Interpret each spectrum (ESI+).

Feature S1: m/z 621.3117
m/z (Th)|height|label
215.1436|6|C15H19O+
223.0521|13|C11H12O3P+
241.1958|2|C18H25+
243.1747|2|C17H23O+
271.2065|13|C19H27O+
279.1152|16|
297.1260|3|
335.1781|18|
397.0614|6|C17H19O7P2+
433.1545|6|C19H31O7P2+ (C14H20 lost)
453.1231|23|C21H27O7P2+ (C12H24 lost)
509.1852|57|C25H35O7P2+ (C8H16 lost)
565.2482|43|C29H43O7P2+ (C4H8 lost)
621.3102|100|C33H51O7P2+ precursor
Assignment: Ion C33H51O7P2+, likely [M+H]+ of C33H50O7P2; structure open. (p = 0.95). Retention time: 4.8 min.
Ranked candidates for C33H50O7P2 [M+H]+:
0.30 CC(C)(C)c1ccc(OP2OCC3(CO2)COP(=O)(Oc2ccc(C(C)(C)C)cc2C(C)(C)C)OC3)c(C(C)(C)C)c1
0.04 CC(C)(C)c1ccc(OP2(=O)OCC3(CO2)COP(=O)(c2ccc(C(C)(C)C)cc2C(C)(C)C)OC3)c(C(C)(C)C)c1 (in silico)
0.66 none of these

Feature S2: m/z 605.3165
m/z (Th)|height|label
213.1639|3|C16H21+
215.1429|7|C15H19O+
223.0519|12|C11H12O3P+
241.0625|4|
243.1747|3|C17H23O+
271.2062|17|C19H27O+
279.1147|34|C15H20O3P+
297.1256|7|
335.1780|32|C19H28O3P+
343.0868|5|
361.0969|3|
493.1915|6|
549.2540|9|
605.3149|100|C33H51O6P2+ precursor
Assignment: Tentative: Bis (2,4-di-tert-butylphenyl) pentaerythritol diphosphite (C33H50O6P2, [M+H]+), C12(COP(Oc3ccc(C(C)(C)C)cc3C(C)(C)C)OC1)COP(Oc1ccc(C(C)(C)C)cc1C(C)(C)C)OC2, or a close isomer. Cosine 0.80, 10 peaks. Retention time: 7.4 min.

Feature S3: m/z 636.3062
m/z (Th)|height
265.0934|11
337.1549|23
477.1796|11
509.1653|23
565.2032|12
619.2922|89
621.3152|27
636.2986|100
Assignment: Unknown. Retention time: 4.7 min.

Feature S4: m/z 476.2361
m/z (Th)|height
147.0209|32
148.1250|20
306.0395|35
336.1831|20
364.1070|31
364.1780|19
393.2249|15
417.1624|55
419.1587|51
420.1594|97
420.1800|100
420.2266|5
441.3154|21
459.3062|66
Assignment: Unknown. Retention time: 4.6 min.

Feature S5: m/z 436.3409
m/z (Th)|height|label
71.0866|2|
88.1131|3|
113.1329|2|
149.0229|61|C8H5O3+
167.0336|13|C8H7O4+
261.1464|5|
279.1584|10|C16H23O4+ (C10H23N lost)
353.1530|1|
391.2838|63|C24H39O4+ (C2H7N lost)
419.3251|2|
436.3424|100|C26H46NO4+ precursor
Assignment: Ion C26H46NO4+, likely [M+NH4]+ of C26H42O4; structure open. (p = 0.94). Retention time: 3.3 min.

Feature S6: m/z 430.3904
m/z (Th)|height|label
88.1123|1|
98.0987|1|
102.1272|1|
116.1082|1|
156.1371|3|
174.1476|10|C9H20NO2+
297.2778|20|C19H37O2+ (C6H15NO2 lost)
395.3596|1|
412.3784|1|C25H50NO3+ (H2O lost)
413.3590|1|
430.3899|100|C25H52NO4+ precursor
Assignment: Ion C25H52NO4+, likely [M+H]+ of C25H51NO4; structure open. Class: Fatty Acyls. (p = 0.98). Retention time: 4.2 min.
Ranked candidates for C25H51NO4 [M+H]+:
0.17 CCCCCCCCCCCCCCCC(=O)OC(C)CN(CC(C)O)CC(C)O (in silico)
0.83 none of these

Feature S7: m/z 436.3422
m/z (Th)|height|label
57.0717|2|
71.0869|3|
88.1146|2|
113.1340|3|
149.0223|66|C8H5O3+
167.0328|9|C8H7O4+
261.1493|4|
279.1581|9|C16H23O4+ (C10H23N lost)
391.2855|71|C24H39O4+ (C2H7N lost)
419.1629|2|
419.3175|7|C26H43O4+ (NH3 lost)
436.3425|100|C26H46NO4+ precursor
Assignment: Ion C26H46NO4+, likely [M+NH4]+ of C26H42O4; structure open. Class: Benzene and substituted derivatives. (p = 0.94). Retention time: 5.2 min.

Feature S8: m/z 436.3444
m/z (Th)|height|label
71.0867|2|
113.1340|2|
149.0217|52|
167.0333|8|C8H7O4+
261.1462|4|
279.1605|8|C16H23O4+ (C10H23N lost)
391.2849|61|C24H39O4+ (C2H7N lost)
419.1654|5|
419.3142|3|C26H43O4+ (NH3 lost)
436.3413|100|C26H46NO4+ precursor
Assignment: Ion C26H46NO4+, likely [M+NH4]+ of C26H42O4; structure open. (p = 0.94). Retention time: 5.3 min.

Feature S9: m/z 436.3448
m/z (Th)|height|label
57.0711|1|
71.0881|3|
88.1118|2|
113.1330|4|C8H17+
149.0228|58|C8H5O3+
167.0327|9|
261.1479|4|
275.1581|1|
279.1581|12|C16H23O4+ (C10H23N lost)
295.1810|1|
391.2858|65|C24H39O4+ (C2H7N lost)
391.3232|2|
419.3149|6|C26H43O4+ (NH3 lost)
436.3415|100|C26H46NO4+ precursor
Assignment: Ion C26H46NO4+, likely [M+NH4]+ of C26H42O4; structure open. (p = 0.94). Retention time: 7.6 min.

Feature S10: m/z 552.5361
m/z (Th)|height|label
252.2690|11|C17H34N+
264.2691|87|C18H34N+
270.2798|2|
282.2799|16|C18H36NO+
504.5168|5|C34H66NO+ (CH4O2 lost)
516.5156|17|C35H66NO+ (2 H2O lost)
534.5253|100|C35H68NO2+ (H2O lost)
552.5359|27|C35H70NO3+ precursor
Assignment: Lipid: Cer 18:1;O2/17:0 (C35H69NO3, [M+H]+). Retention time: 7.0 min.

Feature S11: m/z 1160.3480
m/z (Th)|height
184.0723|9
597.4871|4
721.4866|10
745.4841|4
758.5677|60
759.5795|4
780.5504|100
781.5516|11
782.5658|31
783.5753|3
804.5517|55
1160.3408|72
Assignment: Not annotated. Retention time: 6.2 min.

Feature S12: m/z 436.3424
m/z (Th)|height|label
57.0709|1|
71.0872|3|
88.1141|2|
113.1346|4|
149.0229|68|C8H5O3+
167.0330|11|C8H7O4+
261.1534|2|
275.1620|2|
279.1592|9|C16H23O4+ (C10H23N lost)
391.2849|69|C24H39O4+ (C2H7N lost)
401.3307|2|
419.1700|3|
419.3144|9|C26H43O4+ (NH3 lost)
436.3421|100|C26H46NO4+ precursor
Assignment: Ion C26H46NO4+, likely [M+NH4]+ of C26H42O4; structure open. (p = 0.94). Retention time: 4.9 min.

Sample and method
Organism or sample type: Rattus norvegicus
Material: plasma
Sex: Male
Treatment: untrained control
Strain: high capacity runner (HCR)
Method: RP LC-QTOF
Time: 4 week of age
Title: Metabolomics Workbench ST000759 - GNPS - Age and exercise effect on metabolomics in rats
Keywords: Metabolomics Workbench, ST000759, MS analysis
Accession: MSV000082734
